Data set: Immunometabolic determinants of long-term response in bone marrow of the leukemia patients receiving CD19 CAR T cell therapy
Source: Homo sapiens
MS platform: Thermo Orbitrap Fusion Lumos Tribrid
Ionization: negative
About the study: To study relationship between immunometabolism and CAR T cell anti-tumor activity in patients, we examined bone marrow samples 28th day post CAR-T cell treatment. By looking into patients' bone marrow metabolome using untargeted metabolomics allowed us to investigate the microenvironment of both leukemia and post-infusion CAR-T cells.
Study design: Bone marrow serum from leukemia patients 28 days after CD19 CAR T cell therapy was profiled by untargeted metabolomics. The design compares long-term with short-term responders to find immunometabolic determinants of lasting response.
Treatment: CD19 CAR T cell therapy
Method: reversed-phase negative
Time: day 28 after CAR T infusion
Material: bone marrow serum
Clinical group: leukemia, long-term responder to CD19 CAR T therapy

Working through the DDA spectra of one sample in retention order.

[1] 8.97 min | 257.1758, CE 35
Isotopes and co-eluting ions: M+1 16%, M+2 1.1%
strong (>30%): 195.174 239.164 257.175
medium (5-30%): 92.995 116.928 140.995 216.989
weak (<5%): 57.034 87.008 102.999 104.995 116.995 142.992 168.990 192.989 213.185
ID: C14H25O4-; most likely C14H26O4 as [M-H]-. No structure assigned.

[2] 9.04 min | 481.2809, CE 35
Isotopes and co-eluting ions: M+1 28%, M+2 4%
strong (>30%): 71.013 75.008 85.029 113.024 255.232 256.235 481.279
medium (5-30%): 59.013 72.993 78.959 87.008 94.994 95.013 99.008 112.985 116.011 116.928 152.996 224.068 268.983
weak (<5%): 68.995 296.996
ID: Peaks explained: 255.232 C16H31O2-, 113.024 C5H5O3-, 87.008 C3H3O3-, 85.029 C4H5O2-, 75.008 C2H3O3-, 71.013 C3H3O2-. C26H41O8-; most likely C26H42O8 as [M-H]-. No structure assigned.

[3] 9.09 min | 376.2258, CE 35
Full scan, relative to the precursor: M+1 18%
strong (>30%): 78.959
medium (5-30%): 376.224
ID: C18H35NO5P-; most likely C18H36NO5P as [M-H]-. No structure assigned.

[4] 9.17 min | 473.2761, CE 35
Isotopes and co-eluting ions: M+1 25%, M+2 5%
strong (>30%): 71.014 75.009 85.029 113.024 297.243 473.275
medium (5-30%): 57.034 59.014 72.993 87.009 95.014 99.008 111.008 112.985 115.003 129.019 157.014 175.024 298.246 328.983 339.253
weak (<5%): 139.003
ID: Main product ions: 85.029 C4H5O2-, 75.009 C2H3O3-. C24H41O9-; most likely C24H42O9 as [M-H]-. No structure assigned.

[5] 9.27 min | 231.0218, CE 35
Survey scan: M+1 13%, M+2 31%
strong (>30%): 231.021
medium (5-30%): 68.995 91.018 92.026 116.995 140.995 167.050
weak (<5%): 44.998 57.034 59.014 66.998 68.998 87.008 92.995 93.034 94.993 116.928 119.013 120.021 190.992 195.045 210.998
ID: Peaks explained: 195.045 C13H7O2-, 167.050 C12H7O-, 68.998 C3HO2-, 59.014 C2H3O2-. C13H8ClO2-; most likely C13H9ClO2 as [M-H]-. No structure assigned.
Possible structures for C13H9ClO2 [M-H]- (probability): 4-Chloro-4'-hydroxybenzophenone, O=C(c1ccc(O)cc1)c1ccc(Cl)cc1 (0.21); (2-chlorophenyl)-(4-hydroxyphenyl)methanone, O=C(c1ccc(O)cc1)c1ccccc1Cl (0.04); (3-chlorophenyl)-(4-hydroxyphenyl)methanone, O=C(c1ccc(O)cc1)c1cccc(Cl)c1 (0.04); something else (0.71)

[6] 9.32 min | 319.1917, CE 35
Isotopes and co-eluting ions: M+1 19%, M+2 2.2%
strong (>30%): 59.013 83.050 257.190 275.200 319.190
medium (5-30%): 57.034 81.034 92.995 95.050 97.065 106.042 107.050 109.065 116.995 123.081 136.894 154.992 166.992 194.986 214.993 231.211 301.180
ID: Fragment formulas: 275.200 C18H27O2-, 257.190 C18H25O-, 59.013 C2H3O2-. C19H27O4-; most likely C19H28O4 as [M-H]-. No structure assigned.

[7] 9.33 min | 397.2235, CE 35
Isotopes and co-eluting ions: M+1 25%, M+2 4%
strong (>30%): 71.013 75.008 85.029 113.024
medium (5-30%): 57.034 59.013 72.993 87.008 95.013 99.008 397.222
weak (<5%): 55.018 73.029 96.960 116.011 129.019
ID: Fragments: 113.024 C5H5O3-, 85.029 C4H5O2-, 75.008 C2H3O3-, 72.993 C2HO3-, 71.013 C3H3O2-, 59.013 C2H3O2-. C21H33O7-; most likely C21H34O7 as [M-H]-. No structure assigned.

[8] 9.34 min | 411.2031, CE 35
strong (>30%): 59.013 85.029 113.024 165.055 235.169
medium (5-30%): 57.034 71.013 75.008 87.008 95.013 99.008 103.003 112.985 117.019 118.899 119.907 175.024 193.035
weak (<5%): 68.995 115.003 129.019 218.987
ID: Peaks explained: 235.169 C15H23O2-, 113.024 C5H5O3-. C21H31O8-; most likely C21H32O8 as [M-H]-. No structure assigned.
Possible structures for C21H32O8 [M-H]- (probability): CC(C)=CCCC(C)=CCCC(C)=CC(=O)OC1OC(C(=O)O)C(O)C(O)C1O (in silico) (0.12); something else (0.88)

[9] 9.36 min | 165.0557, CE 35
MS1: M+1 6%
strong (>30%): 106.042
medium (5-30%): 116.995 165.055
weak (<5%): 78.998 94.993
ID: The ion is C9H9O3-.

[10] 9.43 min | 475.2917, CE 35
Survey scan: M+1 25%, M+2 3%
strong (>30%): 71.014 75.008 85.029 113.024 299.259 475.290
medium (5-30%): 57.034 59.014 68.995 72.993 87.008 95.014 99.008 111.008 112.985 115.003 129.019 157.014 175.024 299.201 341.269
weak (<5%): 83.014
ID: Assigned ions: 113.024 C5H5O3-, 85.029 C4H5O2-, 75.008 C2H3O3-. The ion is C24H43O9-.

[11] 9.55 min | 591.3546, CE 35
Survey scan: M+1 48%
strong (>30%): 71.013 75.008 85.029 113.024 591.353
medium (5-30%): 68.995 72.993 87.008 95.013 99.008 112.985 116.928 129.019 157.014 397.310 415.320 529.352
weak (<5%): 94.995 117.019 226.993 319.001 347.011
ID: Assigned ions: 113.024 C5H5O3-, 75.008 C2H3O3-. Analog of Olean-12-en-28-oic acid, 3-(beta-D-glucopyranuronosyloxy)-23-hydroxy-, (3beta,5xi,9xi,18xi)- (CC1(C)CCC2(C(=O)O)CCC3(C)C(=CCC4C5(C)CCC(OC6OC(C(=O)O)C(O)C(O)C6O)C(C)(CO)C5CCC43C)C2C1); mass difference -56.0262, -C3H4O. Likely C33H52O9, observed as [M-H]-. The formula is firmer than the structure.

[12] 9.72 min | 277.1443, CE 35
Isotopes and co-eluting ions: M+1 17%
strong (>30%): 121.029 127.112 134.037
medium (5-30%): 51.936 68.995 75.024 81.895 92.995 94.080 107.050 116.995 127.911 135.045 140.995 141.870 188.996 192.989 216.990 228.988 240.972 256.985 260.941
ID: Assigned ions: 135.045 C8H7O2-, 127.112 C8H15O-, 121.029 C7H5O2-, 107.050 C7H7O-. C16H21O4-; most likely C16H22O4 as [M-H]-. No structure assigned. Likely class: Benzene and substituted derivatives.
Possible structures for C16H22O4 [M-H]- (probability): Octyl hydrogen phthalate, CCCCCCCCOC(=O)c1ccccc1C(=O)O (0.29); MEHP, CCCCC(CC)COC(=O)c1ccccc1C(=O)O (0.16); something else (0.55)
